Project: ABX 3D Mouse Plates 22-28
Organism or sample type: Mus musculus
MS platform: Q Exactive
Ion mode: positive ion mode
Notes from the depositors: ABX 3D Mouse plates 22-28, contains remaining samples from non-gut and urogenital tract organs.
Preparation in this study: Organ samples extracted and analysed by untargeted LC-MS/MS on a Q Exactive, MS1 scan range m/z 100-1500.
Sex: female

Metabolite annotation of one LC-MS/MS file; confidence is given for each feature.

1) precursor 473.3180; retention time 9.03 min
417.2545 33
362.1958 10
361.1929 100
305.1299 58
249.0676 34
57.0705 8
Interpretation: C29H46O3P+; most likely C29H45O3P as [M+H]+. No structure assigned.
Assigned peaks: 417.2545 C25H38O3P+ (C4H8 lost) | 361.1929 C21H30O3P+ | 305.1299 C17H22O3P+ | 249.0676 C13H14O3P+ | 57.0705 C4H9+
Structure candidates for C29H45O3P [M+H]+, most likely first: 0.25 CC(C)(C)c1ccc(OP(C)(=O)Oc2ccc(C(C)(C)C)cc2C(C)(C)C)c(C(C)(C)C)c1 | 0.14 bis(2,4-ditert-butylphenyl) methyl phosphite, COP(Oc1ccc(C(C)(C)C)cc1C(C)(C)C)Oc1ccc(C(C)(C)C)cc1C(C)(C)C | 0.11 Cc1cc(C(C)(C)C)c(OP(O)Oc2ccc(C(C)(C)C)cc2C(C)(C)C)c(C(C)(C)C)c1 | 0.50 not listed

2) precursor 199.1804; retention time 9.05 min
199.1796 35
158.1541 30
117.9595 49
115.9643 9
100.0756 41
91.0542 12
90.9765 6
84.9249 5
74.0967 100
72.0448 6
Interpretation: Ion formula C11H23N2O+; adduct and structure open.
Assigned peaks: 199.1796 C11H23N2O+ precursor | 158.1541 C9H20NO+ (C2H3N lost) | 100.0756 C5H10NO+ (C6H13N lost) | 91.0542 C7H7+ | 74.0967 C4H12N+ | 72.0448 C3H6NO+

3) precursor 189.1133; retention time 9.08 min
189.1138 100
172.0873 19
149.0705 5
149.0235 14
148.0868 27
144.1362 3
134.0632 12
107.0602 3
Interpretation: Ion formula C10H13N4+; adduct and structure open.
Assigned peaks: 189.1138 C10H13N4+ precursor | 172.0873 C10H10N3+ (NH3 lost) | 148.0868 C8H10N3+ (C2H3N lost) | 107.0602 C6H7N2+ (C4H6N2 lost)

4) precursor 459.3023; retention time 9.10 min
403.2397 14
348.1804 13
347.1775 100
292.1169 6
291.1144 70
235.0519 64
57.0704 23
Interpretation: C28H44O3P+; most likely C28H43O3P as [M+H]+. No structure assigned.
Assigned peaks: 403.2397 C24H36O3P+ (C4H8 lost) | 347.1775 C20H28O3P+ | 291.1144 C16H20O3P+ | 235.0519 C12H12O3P+ | 57.0704 C4H9+
Structure candidates for C28H43O3P [M+H]+, most likely first: 0.49 bis(2,4-ditert-butylphenyl) hydrogen phosphite, CC(C)(C)c1ccc(OP(O)Oc2ccc(C(C)(C)C)cc2C(C)(C)C)c(C(C)(C)C)c1 | 0.03 bis(3,5-ditert-butylphenyl) hydrogen phosphite, CC(C)(C)c1cc(OP(O)Oc2cc(C(C)(C)C)cc(C(C)(C)C)c2)cc(C(C)(C)C)c1 | 0.03 bis(3,4-ditert-butylphenyl) hydrogen phosphite, CC(C)(C)c1ccc(OP(O)Oc2ccc(C(C)(C)C)c(C(C)(C)C)c2)cc1C(C)(C)C | 0.45 not listed

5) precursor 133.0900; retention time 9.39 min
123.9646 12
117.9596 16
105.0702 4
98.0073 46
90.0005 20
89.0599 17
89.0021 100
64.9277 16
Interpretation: Unassigned.

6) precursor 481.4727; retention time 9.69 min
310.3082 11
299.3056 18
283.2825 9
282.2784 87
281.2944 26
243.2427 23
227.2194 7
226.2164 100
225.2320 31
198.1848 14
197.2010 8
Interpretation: C30H61N2O2+; most likely C30H60N2O2 as [M+H]+. No structure assigned.
Assigned peaks: 299.3056 C18H39N2O+ | 282.2784 C18H36NO+ | 281.2944 C18H37N2+ | 243.2427 C14H31N2O+ | 226.2164 C14H28NO+ | 225.2320 C14H29N2+ | 198.1848 C12H24NO+ | 197.2010 C12H25N2+
Structure candidates for C30H60N2O2 [M+H]+, most likely first: 0.18 CCCCCCCCCCCCCCCC(=O)NCCNC(=O)CCCCCCCCCCC (in silico) | 0.82 not listed

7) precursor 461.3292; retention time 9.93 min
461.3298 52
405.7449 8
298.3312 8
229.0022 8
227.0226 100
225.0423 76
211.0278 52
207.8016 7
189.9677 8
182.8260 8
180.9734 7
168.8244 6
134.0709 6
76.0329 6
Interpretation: No annotation.

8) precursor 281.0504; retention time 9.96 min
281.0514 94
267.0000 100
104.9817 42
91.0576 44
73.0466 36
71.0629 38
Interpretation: Unassigned.

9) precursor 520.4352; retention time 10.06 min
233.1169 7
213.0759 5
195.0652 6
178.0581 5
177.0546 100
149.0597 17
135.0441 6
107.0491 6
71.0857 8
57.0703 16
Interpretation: C32H58NO4+; most likely C32H54O4 as [M+NH4]+. No structure assigned.
Assigned peaks: 233.1169 C14H17O3+ | 195.0652 C10H11O4+ | 177.0546 C10H9O3+ | 149.0597 C9H9O2+ | 135.0441 C8H7O2+ | 107.0491 C7H7O+ | 71.0857 C5H11+ | 57.0703 C4H9+

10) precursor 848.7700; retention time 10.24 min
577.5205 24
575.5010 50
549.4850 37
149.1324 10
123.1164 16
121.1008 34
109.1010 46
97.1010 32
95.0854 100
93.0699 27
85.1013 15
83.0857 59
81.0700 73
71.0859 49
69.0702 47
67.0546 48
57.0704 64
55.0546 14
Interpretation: triacylglycerol; TG 50:2; C53H98O6; [M+NH4]+. Only the total of carbons and double bonds is known.
Assigned peaks: 577.5205 C37H69O4+ | 575.5010 C37H67O4+ | 149.1324 C11H17+ | 123.1164 C9H15+ | 121.1008 C9H13+ | 109.1010 C8H13+ | 97.1010 C7H13+ | 95.0854 C7H11+ | 93.0699 C7H9+ | 85.1013 C6H13+ | 83.0857 C6H11+ | 81.0700 C6H9+ | 71.0859 C5H11+ | 69.0702 C5H9+ | 67.0546 C5H7+ | 57.0704 C4H9+ | 55.0546 C4H7+

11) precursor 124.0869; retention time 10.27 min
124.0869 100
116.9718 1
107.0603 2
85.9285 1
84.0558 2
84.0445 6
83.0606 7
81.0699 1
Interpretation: Ion formula C6H10N3+; adduct and structure open.
Assigned peaks: 124.0869 C6H10N3+ precursor | 107.0603 C6H7N2+ (NH3 lost) | 84.0558 C3H6N3+ (C3H4 lost) | 83.0606 C4H7N2+ (C2H3N lost)

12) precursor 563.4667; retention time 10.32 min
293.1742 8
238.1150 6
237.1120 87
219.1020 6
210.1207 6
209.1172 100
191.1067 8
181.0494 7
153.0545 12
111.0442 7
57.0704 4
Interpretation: Ion formula C35H63O5+; adduct and structure open.
Assigned peaks: 293.1742 C17H25O4+ | 237.1120 C13H17O4+ | 219.1020 C13H15O3+ | 209.1172 C12H17O3+ | 191.1067 C12H15O2+ | 181.0494 C9H9O4+ | 153.0545 C8H9O3+ | 111.0442 C6H7O2+ | 57.0704 C4H9+

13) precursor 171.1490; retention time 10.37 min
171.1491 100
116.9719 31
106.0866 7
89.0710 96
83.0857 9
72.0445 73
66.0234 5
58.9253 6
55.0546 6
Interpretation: C9H19N2O+; most likely C9H18N2O as [M+H]+. No structure assigned.
Assigned peaks: 171.1491 C9H19N2O+ precursor | 89.0710 C3H9N2O+ (C6H10 lost) | 83.0857 C6H11+ (C3H8N2O lost) | 72.0445 C3H6NO+ (C6H13N lost) | 55.0546 C4H7+
Structure candidates for C9H18N2O [M+H]+, most likely first: 0.42 3-Cyclohexyl-1,1-dimethylurea, CN(C)C(=O)NC1CCCCC1 | 0.58 not listed

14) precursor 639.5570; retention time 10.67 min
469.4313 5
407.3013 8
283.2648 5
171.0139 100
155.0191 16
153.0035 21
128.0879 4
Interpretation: No annotation.

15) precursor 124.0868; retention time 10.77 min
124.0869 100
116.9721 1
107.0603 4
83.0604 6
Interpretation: Ion formula C6H10N3+; adduct and structure open.
Assigned peaks: 124.0869 C6H10N3+ precursor | 107.0603 C6H7N2+ (NH3 lost) | 83.0604 C4H7N2+ (C2H3N lost)

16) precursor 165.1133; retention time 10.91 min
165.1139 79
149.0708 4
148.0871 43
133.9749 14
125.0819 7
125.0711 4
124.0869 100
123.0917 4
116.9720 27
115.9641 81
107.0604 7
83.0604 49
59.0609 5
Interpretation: Ion formula C8H13N4+; adduct and structure open.
Assigned peaks: 165.1139 C8H13N4+ precursor | 148.0871 C8H10N3+ (NH3 lost) | 125.0819 C5H9N4+ (C3H4 lost) | 124.0869 C6H10N3+ (C2H3N lost) | 123.0917 C7H11N2+ (CH2N2 lost) | 107.0604 C6H7N2+ (C2H6N2 lost) | 83.0604 C4H7N2+ (C4H6N2 lost) | 59.0609 C2H7N2+

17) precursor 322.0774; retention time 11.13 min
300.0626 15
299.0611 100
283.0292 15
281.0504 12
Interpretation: No annotation.

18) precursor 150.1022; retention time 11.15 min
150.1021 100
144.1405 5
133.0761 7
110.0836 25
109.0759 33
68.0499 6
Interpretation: Ion formula C8H12N3+; adduct and structure open.
Assigned peaks: 150.1021 C8H12N3+ precursor | 133.0761 C8H9N2+ (NH3 lost) | 109.0759 C6H9N2+ (C2H3N lost) | 68.0499 C4H6N+ (C4H6N2 lost)

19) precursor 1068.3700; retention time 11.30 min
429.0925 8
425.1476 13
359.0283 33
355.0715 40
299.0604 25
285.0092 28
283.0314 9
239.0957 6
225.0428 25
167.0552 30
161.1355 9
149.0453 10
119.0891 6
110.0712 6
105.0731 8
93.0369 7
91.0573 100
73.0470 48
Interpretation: No confident match or formula.

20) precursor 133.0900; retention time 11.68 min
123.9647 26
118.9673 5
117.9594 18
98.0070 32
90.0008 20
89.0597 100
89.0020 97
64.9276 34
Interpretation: No annotation.

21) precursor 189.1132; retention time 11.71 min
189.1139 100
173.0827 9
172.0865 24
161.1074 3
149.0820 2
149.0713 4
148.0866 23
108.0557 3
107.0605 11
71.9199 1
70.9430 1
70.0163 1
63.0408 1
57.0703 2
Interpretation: Ion formula C10H13N4+; adduct and structure open.
Assigned peaks: 189.1139 C10H13N4+ precursor | 173.0827 C9H9N4+ (CH4 lost) | 172.0865 C10H10N3+ (NH3 lost) | 149.0820 C7H9N4+ (C3H4 lost) | 148.0866 C8H10N3+ (C2H3N lost) | 108.0557 C5H6N3+ (C5H7N lost) | 107.0605 C6H7N2+ (C4H6N2 lost) | 57.0703 C4H9+

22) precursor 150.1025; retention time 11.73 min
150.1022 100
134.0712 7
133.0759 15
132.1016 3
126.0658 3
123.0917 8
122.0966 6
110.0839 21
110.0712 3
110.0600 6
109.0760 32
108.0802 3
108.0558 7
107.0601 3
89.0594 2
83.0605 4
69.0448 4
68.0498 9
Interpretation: Ion formula C8H12N3+; adduct and structure open.
Assigned peaks: 150.1022 C8H12N3+ precursor | 134.0712 C7H8N3+ (CH4 lost) | 133.0759 C8H9N2+ (NH3 lost) | 123.0917 C7H11N2+ (HCN lost) | 110.0712 C5H8N3+ (C3H4 lost) | 109.0760 C6H9N2+ (C2H3N lost) | 108.0802 C7H10N+ (CH2N2 lost) | 108.0558 C5H6N3+ (C3H6 lost) | 107.0601 C6H7N2+ (C2H5N lost) | 83.0605 C4H7N2+ (C4H5N lost) | 69.0448 C3H5N2+ (C5H7N lost) | 68.0498 C4H6N+ (C4H6N2 lost)

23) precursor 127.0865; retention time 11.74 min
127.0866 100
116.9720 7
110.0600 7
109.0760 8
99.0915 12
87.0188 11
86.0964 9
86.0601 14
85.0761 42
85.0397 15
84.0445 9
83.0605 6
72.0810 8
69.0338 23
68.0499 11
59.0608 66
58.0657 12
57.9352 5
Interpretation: Ion formula C6H11N2O+; adduct and structure open.
Assigned peaks: 127.0866 C6H11N2O+ precursor | 110.0600 C6H8NO+ (NH3 lost) | 109.0760 C6H9N2+ (H2O lost) | 99.0915 C5H11N2+ (CO lost) | 86.0601 C4H8NO+ (C2H3N lost) | 85.0761 C4H9N2+ (C2H2O lost) | 85.0397 C3H5N2O+ (C3H6 lost) | 84.0445 C4H6NO+ (C2H5N lost) | 83.0605 C4H7N2+ (C2H4O lost) | 72.0810 C4H10N+ (C2HNO lost) | 69.0338 C4H5O+ (C2H6N2 lost) | 68.0499 C4H6N+ (C2H5NO lost) | 59.0608 C2H7N2+ (C4H4O lost) | 58.0657 C3H8N+ (C3H3NO lost)

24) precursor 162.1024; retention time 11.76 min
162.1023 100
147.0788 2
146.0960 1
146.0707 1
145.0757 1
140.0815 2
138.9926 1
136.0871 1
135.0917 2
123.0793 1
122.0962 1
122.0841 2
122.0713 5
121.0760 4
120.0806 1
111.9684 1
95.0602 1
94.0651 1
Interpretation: Ion formula C9H12N3+; adduct and structure open.
Assigned peaks: 162.1023 C9H12N3+ precursor | 147.0788 C8H9N3+• | 146.0707 C8H8N3+ (CH4 lost) | 145.0757 C9H9N2+ (NH3 lost) | 136.0871 C7H10N3+ (C2H2 lost) | 135.0917 C8H11N2+ (HCN lost) | 123.0793 C6H9N3+• | 122.0962 C8H12N+ (CN2 lost) | 122.0841 C7H10N2+• | 122.0713 C6H8N3+ (C3H4 lost) | 121.0760 C7H9N2+ (C2H3N lost) | 120.0806 C8H10N+ (CH2N2 lost) | 95.0602 C5H7N2+ (C4H5N lost) | 94.0651 C6H8N+ (C3H4N2 lost)

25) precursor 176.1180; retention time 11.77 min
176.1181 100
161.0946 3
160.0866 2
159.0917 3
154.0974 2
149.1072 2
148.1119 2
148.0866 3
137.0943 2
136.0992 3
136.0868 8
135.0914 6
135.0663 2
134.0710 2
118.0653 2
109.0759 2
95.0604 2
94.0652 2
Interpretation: Ion formula C10H14N3+; adduct and structure open.
Assigned peaks: 176.1181 C10H14N3+ precursor | 161.0946 C9H11N3+• | 160.0866 C9H10N3+ (CH4 lost) | 159.0917 C10H11N2+ (NH3 lost) | 149.1072 C9H13N2+ (HCN lost) | 148.0866 C8H10N3+ (C2H4 lost) | 137.0943 C7H11N3+• | 136.0992 C8H12N2+• | 136.0868 C7H10N3+ (C3H4 lost) | 135.0914 C8H11N2+ (C2H3N lost) | 134.0710 C7H8N3+ (C3H6 lost) | 118.0653 C8H8N+ (C2H6N2 lost) | 109.0759 C6H9N2+ (C4H5N lost) | 95.0604 C5H7N2+ (C5H7N lost) | 94.0652 C6H8N+ (C4H6N2 lost)

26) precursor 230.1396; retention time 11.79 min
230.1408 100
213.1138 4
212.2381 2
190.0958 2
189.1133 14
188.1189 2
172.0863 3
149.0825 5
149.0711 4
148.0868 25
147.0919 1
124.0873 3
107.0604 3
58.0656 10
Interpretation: Ion formula C12H16N5+; adduct and structure open.
Assigned peaks: 230.1408 C12H16N5+ precursor | 213.1138 C12H13N4+ (NH3 lost) | 189.1133 C10H13N4+ (C2H3N lost) | 188.1189 C11H14N3+ (CH2N2 lost) | 172.0863 C10H10N3+ (C2H6N2 lost) | 149.0825 C7H9N4+ (C5H7N lost) | 148.0868 C8H10N3+ (C4H6N2 lost) | 147.0919 C9H11N2+ (C3H5N3 lost) | 124.0873 C6H10N3+ | 107.0604 C6H7N2+ | 58.0656 C3H8N+

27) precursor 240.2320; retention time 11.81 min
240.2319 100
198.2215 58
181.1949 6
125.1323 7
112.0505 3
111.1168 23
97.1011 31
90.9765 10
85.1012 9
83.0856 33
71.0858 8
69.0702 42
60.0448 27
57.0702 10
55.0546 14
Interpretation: Ion formula C15H30NO+; adduct and structure open.
Assigned peaks: 240.2319 C15H30NO+ precursor | 198.2215 C13H28N+ (C2H2O lost) | 181.1949 C13H25+ (C2H5NO lost) | 125.1323 C9H17+ | 111.1168 C8H15+ | 97.1011 C7H13+ | 85.1012 C6H13+ | 83.0856 C6H11+ | 71.0858 C5H11+ | 69.0702 C5H9+ | 60.0448 C2H6NO+ | 57.0702 C4H9+ | 55.0546 C4H7+

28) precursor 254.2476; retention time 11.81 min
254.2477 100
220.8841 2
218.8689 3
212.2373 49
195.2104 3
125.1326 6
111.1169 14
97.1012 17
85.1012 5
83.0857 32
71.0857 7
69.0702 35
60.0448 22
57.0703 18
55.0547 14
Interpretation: C16H32NO+; most likely C16H31NO as [M+H]+. No structure assigned.
Assigned peaks: 254.2477 C16H32NO+ precursor | 212.2373 C14H30N+ (C2H2O lost) | 195.2104 C14H27+ (C2H5NO lost) | 125.1326 C9H17+ | 111.1169 C8H15+ | 97.1012 C7H13+ | 85.1012 C6H13+ | 83.0857 C6H11+ | 71.0857 C5H11+ | 69.0702 C5H9+ | 60.0448 C2H6NO+ | 57.0703 C4H9+ | 55.0547 C4H7+
